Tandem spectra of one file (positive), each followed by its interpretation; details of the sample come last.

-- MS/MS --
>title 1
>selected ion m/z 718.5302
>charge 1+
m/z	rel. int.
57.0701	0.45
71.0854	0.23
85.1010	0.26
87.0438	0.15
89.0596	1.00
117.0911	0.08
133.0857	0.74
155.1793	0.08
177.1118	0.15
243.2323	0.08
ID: C35H76NO13+; most likely C35H72O13 as [M+NH4]+. No structure assigned. tR 7.9 min.
Candidates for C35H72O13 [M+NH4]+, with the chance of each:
CCCCCCCCCCCOCCOCCOCCOCCOCCOCCOCCOCCOCCOCCOCCOCCO 48%
other 52%
Peak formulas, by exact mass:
243.2323: C15H31O2+
177.1118: C8H17O4+
155.1793: C11H23+
133.0857: C6H13O3+
117.0911: C6H13O2+
89.0596: C4H9O2+
87.0438: C4H7O2+
85.1010: C6H13+
71.0854: C5H11+
57.0701: C4H9+

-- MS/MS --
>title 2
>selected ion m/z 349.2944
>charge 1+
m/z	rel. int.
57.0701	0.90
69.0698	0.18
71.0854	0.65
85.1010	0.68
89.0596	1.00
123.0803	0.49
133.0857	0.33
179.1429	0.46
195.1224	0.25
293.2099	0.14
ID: C19H41O5+; most likely C19H40O5 as [M+H]+. No structure assigned. Likely class: Organooxygen compounds. tR 7.9 min.
Candidates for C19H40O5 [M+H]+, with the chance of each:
2-[2-[2-(2-undecoxyethoxy)ethoxy]ethoxy]ethanol, CCCCCCCCCCCOCCOCCOCCOCCO 50%
2-[2-[2-[2-(3-methyldecoxy)ethoxy]ethoxy]ethoxy]ethanol, CCCCCCCC(C)CCOCCOCCOCCOCCO 9%
2-[2-[2-[2-(8-methyldecoxy)ethoxy]ethoxy]ethoxy]ethanol, CCC(C)CCCCCCCOCCOCCOCCOCCO 6%
2-[2-[2-[2-(9-methyldecoxy)ethoxy]ethoxy]ethoxy]ethanol, CC(C)CCCCCCCCOCCOCCOCCOCCO 6%
2-[2-[2-[2-(4-methyldecoxy)ethoxy]ethoxy]ethoxy]ethanol, CCCCCCC(C)CCCOCCOCCOCCOCCO 4%
other 25%
Peak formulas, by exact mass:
195.1224: C8H19O5+
179.1429: C12H19O+
123.0803: C8H11O+
85.1010: C6H13+
71.0854: C5H11+
69.0698: C5H9+
57.0701: C4H9+

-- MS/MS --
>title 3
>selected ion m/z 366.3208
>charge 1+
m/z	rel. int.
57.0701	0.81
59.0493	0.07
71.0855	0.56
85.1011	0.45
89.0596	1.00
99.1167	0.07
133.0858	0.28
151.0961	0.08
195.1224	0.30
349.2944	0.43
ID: C19H44NO5+; most likely C19H40O5 as [M+NH4]+. No structure assigned. tR 8.0 min.
Candidates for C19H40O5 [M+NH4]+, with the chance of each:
2-[2-[2-(2-undecoxyethoxy)ethoxy]ethoxy]ethanol, CCCCCCCCCCCOCCOCCOCCOCCO 50%
2-[2-[2-[2-(9-methyldecoxy)ethoxy]ethoxy]ethoxy]ethanol, CC(C)CCCCCCCCOCCOCCOCCOCCO 4%
other 46%
Peak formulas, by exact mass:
349.2944: C19H41O5+ (NH3 lost)
195.1224: C8H19O5+
151.0961: C6H15O4+
99.1167: C7H15+
85.1011: C6H13+
71.0855: C5H11+
59.0493: C3H7O+
57.0701: C4H9+

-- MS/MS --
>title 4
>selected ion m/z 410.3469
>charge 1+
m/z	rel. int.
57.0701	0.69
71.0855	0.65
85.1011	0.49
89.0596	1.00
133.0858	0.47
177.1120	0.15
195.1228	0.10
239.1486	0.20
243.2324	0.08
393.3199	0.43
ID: C21H48NO6+; most likely C21H44O6 as [M+NH4]+. No structure assigned. Likely class: Organooxygen compounds. tR 8.0 min.
Candidates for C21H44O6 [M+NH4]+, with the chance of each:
CCCCCCCCCCOCCCOCCOCCOCCOCCO (in silico) 6%
CCCCCCCCCCOCC(C)OCCOCCOCCOCCO (in silico) 5%
other 89%
Peak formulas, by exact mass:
393.3199: C21H45O6+ (NH3 lost)
239.1486: C10H23O6+
195.1228: C8H19O5+
85.1011: C6H13+
71.0855: C5H11+
57.0701: C4H9+

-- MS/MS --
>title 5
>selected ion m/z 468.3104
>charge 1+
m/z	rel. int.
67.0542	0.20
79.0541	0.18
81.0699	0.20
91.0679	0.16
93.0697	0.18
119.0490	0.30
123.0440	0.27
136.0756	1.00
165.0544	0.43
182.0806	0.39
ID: [M+H]+ of C29H41NO4. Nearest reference: FA 20:4 amide of tyrosine; the fit is partial. tR 8.0 min.
Peak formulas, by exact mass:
182.0806: C9H12NO3+
165.0544: C9H9O3+
136.0756: C8H10NO+
123.0440: C7H7O2+
119.0490: C8H7O+
93.0697: C7H9+
81.0699: C6H9+
79.0541: C6H7+
67.0542: C5H7+

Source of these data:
Sample origin: Mus musculus
Mass spectrometer: Q Exactive
Extract: 70% methanol
Material: jejunum
Genotype: wild type
Title: BAAT knockout mouse metabolome
Accession: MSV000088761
